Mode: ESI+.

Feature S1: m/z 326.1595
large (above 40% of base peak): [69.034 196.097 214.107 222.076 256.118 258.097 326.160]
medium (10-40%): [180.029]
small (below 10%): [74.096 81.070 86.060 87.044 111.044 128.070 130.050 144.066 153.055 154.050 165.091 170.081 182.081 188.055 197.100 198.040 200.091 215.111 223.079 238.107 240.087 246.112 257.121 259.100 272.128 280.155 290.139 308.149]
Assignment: C16H24NO6+; most likely C16H23NO6 as [M+H]+. No structure assigned. Confidence 0.97. Retention time: 4.0 min.
Peak formulas, by exact mass: m/z 69.034 C4H5O+ | m/z 74.096 C4H12N+ | m/z 86.060 C4H8NO+ | m/z 87.044 C4H7O2+ | m/z 154.050 C7H8NO3+ | m/z 170.081 C8H12NO3+ | m/z 180.029 C8H6NO4+ | m/z 188.055 C7H10NO5+ | m/z 196.097 C10H14NO3+ | m/z 198.040 C8H8NO5+ | m/z 214.107 C10H16NO4+ | m/z 222.076 C11H12NO4+ | m/z 238.107 C12H16NO4+ (C4H8O2 lost) | m/z 240.087 C11H14NO5+ (C5H10O lost) | m/z 256.118 C12H18NO5+ (C4H6O lost) | m/z 258.097 C11H16NO6+ (C5H8 lost) | m/z 290.139 C16H20NO4+ (2 H2O lost) | m/z 308.149 C16H22NO5+ (H2O lost) | m/z 326.160 precursor

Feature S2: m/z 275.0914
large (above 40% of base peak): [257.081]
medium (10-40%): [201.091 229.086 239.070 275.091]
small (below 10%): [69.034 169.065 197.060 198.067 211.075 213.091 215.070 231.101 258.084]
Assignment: C15H15O5+; most likely C15H14O5 as [M+H]+. No structure assigned. Confidence 0.97. Retention time: 3.9 min.
Chance of each structure: 6% Altenuene, COc1cc(O)c2c(c1)C1=CC(O)C(O)CC1(C)OC2=O as [M+H-H2O]+ | 5% (R)Semivioxanthin, COc1cc(O)c2c(O)c3c(cc2c1)CC(C)OC3=O as [M+H]+ | 3% COc1cc(O)c2c(c1)C1=CC(=O)CCC1(C)OC2=O as [M+H]+ (in silico) | 86% none of these
Peak formulas, by exact mass: m/z 197.060 C13H9O2+ (C2H6O3 lost) | m/z 201.091 C13H13O2+ (C2H2O3 lost) | m/z 211.075 C14H11O2+ (CH2O2 + H2O lost) | m/z 213.091 C14H13O2+ (CH2O3 lost) | m/z 229.086 C14H13O3+ (CH2O2 lost) | m/z 239.070 C15H11O3+ (2 H2O lost) | m/z 257.081 C15H13O4+ (H2O lost) | m/z 275.091 precursor

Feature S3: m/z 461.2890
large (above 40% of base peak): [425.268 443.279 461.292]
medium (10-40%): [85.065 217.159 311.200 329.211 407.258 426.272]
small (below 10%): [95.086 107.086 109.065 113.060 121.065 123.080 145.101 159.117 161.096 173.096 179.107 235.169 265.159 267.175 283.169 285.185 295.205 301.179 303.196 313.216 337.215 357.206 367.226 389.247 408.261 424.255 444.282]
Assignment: Composition C27H41O6+; not identified further. Confidence 0.98. Retention time: 3.9 min.
Peak formulas, by exact mass: m/z 85.065 C5H9O+ | m/z 95.086 C7H11+ | m/z 107.086 C8H11+ | m/z 109.065 C7H9O+ | m/z 113.060 C6H9O2+ | m/z 121.065 C8H9O+ | m/z 123.080 C8H11O+ | m/z 145.101 C11H13+ | m/z 159.117 C12H15+ | m/z 161.096 C11H13O+ | m/z 173.096 C12H13O+ | m/z 217.159 C15H21O+ | m/z 267.175 C19H23O+ | m/z 283.169 C19H23O2+ | m/z 285.185 C19H25O2+ | m/z 295.205 C21H27O+ | m/z 303.196 C19H27O3+ | m/z 311.200 C21H27O2+ | m/z 313.216 C21H29O2+ | m/z 329.211 C21H29O3+ | m/z 357.206 C22H29O4+ | m/z 389.247 C27H33O2+ (H8O4 lost) | m/z 407.258 C27H35O3+ (3 H2O lost) | m/z 425.268 C27H37O4+ (2 H2O lost) | m/z 443.279 C27H39O5+ (H2O lost) | m/z 461.292 precursor

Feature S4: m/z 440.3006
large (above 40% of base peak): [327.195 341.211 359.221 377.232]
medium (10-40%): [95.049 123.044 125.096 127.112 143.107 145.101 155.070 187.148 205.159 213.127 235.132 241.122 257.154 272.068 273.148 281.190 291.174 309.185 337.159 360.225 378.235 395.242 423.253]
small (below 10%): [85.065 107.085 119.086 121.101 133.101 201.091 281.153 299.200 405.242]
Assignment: C24H42NO6+; most likely C24H38O6 as [M+NH4]+. No structure assigned. Class: Prenol lipids. Confidence 0.98. Retention time: 3.9 min.
Peak formulas, by exact mass: m/z 85.065 C5H9O+ | m/z 95.049 C6H7O+ | m/z 107.085 C8H11+ | m/z 119.086 C9H11+ | m/z 121.101 C9H13+ | m/z 123.044 C7H7O2+ | m/z 125.096 C8H13O+ | m/z 127.112 C8H15O+ | m/z 133.101 C10H13+ | m/z 143.107 C8H15O2+ | m/z 145.101 C11H13+ | m/z 155.070 C8H11O3+ | m/z 187.148 C14H19+ | m/z 201.091 C13H13O2+ | m/z 205.159 C14H21O+ | m/z 213.127 C15H17O+ | m/z 235.132 C14H19O3+ | m/z 241.122 C16H17O2+ | m/z 309.185 C21H25O2+ | m/z 327.195 C21H27O3+ | m/z 341.211 C22H29O3+ (C2H13NO3 lost) | m/z 359.221 C22H31O4+ (C2H11NO2 lost) | m/z 377.232 C22H33O5+ (C2H9NO lost) | m/z 395.242 C22H35O6+ (C2H7N lost)

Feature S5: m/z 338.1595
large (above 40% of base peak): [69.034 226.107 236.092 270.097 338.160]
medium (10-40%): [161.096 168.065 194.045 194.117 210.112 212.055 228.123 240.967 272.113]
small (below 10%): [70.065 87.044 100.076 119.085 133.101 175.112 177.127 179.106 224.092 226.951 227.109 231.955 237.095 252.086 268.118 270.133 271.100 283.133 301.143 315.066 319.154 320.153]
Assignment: C17H24NO6+; most likely C17H23NO6 as [M+H]+. No structure assigned. Confidence 0.83. Retention time: 3.9 min.
Peak formulas, by exact mass: m/z 69.034 C4H5O+ | m/z 70.065 C4H8N+ | m/z 87.044 C4H7O2+ | m/z 100.076 C5H10NO+ | m/z 119.085 C9H11+ | m/z 133.101 C10H13+ | m/z 161.096 C11H13O+ | m/z 168.065 C8H10NO3+ | m/z 175.112 C12H15O+ | m/z 177.127 C12H17O+ | m/z 179.106 C11H15O2+ | m/z 194.045 C9H8NO4+ | m/z 194.117 C11H16NO2+ | m/z 210.112 C11H16NO3+ | m/z 212.055 C9H10NO5+ | m/z 224.092 C11H14NO4+ | m/z 226.107 C11H16NO4+ | m/z 228.123 C11H18NO4+ | m/z 236.092 C12H14NO4+ | m/z 252.086 C12H14NO5+ (C5H10O lost) | m/z 268.118 C13H18NO5+ (C4H6O lost) | m/z 270.097 C12H16NO6+ (C5H8 lost) | m/z 270.133 C13H20NO5+ (C4H4O lost) | m/z 272.113 C12H18NO6+ (C5H6 lost) | m/z 338.160 precursor

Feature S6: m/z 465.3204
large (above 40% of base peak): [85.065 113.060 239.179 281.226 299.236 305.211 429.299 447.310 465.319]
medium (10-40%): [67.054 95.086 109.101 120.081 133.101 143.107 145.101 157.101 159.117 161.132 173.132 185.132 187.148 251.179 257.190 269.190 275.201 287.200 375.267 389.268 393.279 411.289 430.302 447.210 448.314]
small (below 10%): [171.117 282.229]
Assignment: Formula only (level 4): ion C27H45O6+; adduct uncertain. Retention time: 3.9 min.
Peak formulas, by exact mass: m/z 67.054 C5H7+ | m/z 85.065 C5H9O+ | m/z 95.086 C7H11+ | m/z 109.101 C8H13+ | m/z 113.060 C6H9O2+ | m/z 133.101 C10H13+ | m/z 143.107 C8H15O2+ | m/z 145.101 C11H13+ | m/z 157.101 C12H13+ | m/z 159.117 C12H15+ | m/z 161.132 C12H17+ | m/z 171.117 C13H15+ | m/z 173.132 C13H17+ | m/z 185.132 C14H17+ | m/z 187.148 C14H19+ | m/z 239.179 C18H23+ | m/z 251.179 C19H23+ | m/z 257.190 C18H25O+ | m/z 275.201 C18H27O2+ | m/z 287.200 C19H27O2+ | m/z 299.236 C21H31O+ | m/z 305.211 C19H29O3+ | m/z 375.267 C27H35O+ (H10O5 lost) | m/z 389.268 C24H37O4+ (C3H8O2 lost) | m/z 393.279 C27H37O2+ (H8O4 lost) | m/z 411.289 C27H39O3+ (3 H2O lost) | m/z 429.299 C27H41O4+ (2 H2O lost) | m/z 447.310 C27H43O5+ (H2O lost) | m/z 465.319 precursor

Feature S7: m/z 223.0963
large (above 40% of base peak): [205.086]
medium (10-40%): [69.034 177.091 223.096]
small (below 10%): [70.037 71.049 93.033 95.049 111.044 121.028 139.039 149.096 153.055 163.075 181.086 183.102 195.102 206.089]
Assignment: C12H15O4+; most likely C12H14O4 as [M+H]+. No structure assigned. Confidence 0.93. Retention time: 3.9 min.
Peak formulas, by exact mass: m/z 69.034 C4H5O+ | m/z 93.033 C6H5O+ | m/z 95.049 C6H7O+ | m/z 111.044 C6H7O2+ | m/z 139.039 C7H7O3+ (C5H8O lost) | m/z 163.075 C10H11O2+ (C2H4O2 lost) | m/z 177.091 C11H13O2+ (CH2O2 lost) | m/z 205.086 C12H13O3+ (H2O lost) | m/z 223.096 precursor

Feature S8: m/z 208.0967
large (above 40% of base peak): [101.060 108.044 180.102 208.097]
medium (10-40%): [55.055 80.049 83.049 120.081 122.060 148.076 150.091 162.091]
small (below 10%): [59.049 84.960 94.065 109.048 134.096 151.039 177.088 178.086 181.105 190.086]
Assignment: Composition C11H14NO3+; not identified further. Confidence 0.99. Retention time: 3.9 min.
Chance of each structure: 6% 5-[2-formyl-5-(hydroxymethyl)pyrrol-1-yl]pentanoic acid, O=Cc1ccc(CO)n1CCCCC(=O)O as [M+H-H2O]+ (in silico) | 6% CC(C)C1C(=O)OCc2ccc(C=O)n21 as [M+H]+ | 3% CC(CC(=O)O)Cn1c(C=O)ccc1CO as [M+H-H2O]+ (in silico) | 85% none of these
Peak formulas, by exact mass: m/z 55.055 C4H7+ | m/z 59.049 C3H7O+ | m/z 80.049 C5H6N+ | m/z 83.049 C5H7O+ | m/z 94.065 C6H8N+ | m/z 101.060 C5H9O2+ | m/z 108.044 C6H6NO+ | m/z 120.081 C8H10N+ (C3H4O3 lost) | m/z 122.060 C7H8NO+ (C4H6O2 lost) | m/z 134.096 C9H12N+ (C2H2O3 lost) | m/z 148.076 C9H10NO+ (C2H4O2 lost) | m/z 150.091 C9H12NO+ (C2H2O2 lost) | m/z 162.091 C10H12NO+ (CH2O2 lost) | m/z 180.102 C10H14NO2+ (CO lost) | m/z 208.097 precursor

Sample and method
Organism: Alternaria
Acquired on: Q Exactive
Preparation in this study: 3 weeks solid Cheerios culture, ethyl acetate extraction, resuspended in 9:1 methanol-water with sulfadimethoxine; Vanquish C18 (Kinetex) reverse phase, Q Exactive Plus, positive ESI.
Extract: ethyl acetate
Material: fungal culture extract
Time: 3 weeks
Method: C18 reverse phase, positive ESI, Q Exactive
Title: Chemical and Genetic Fungal Diversity
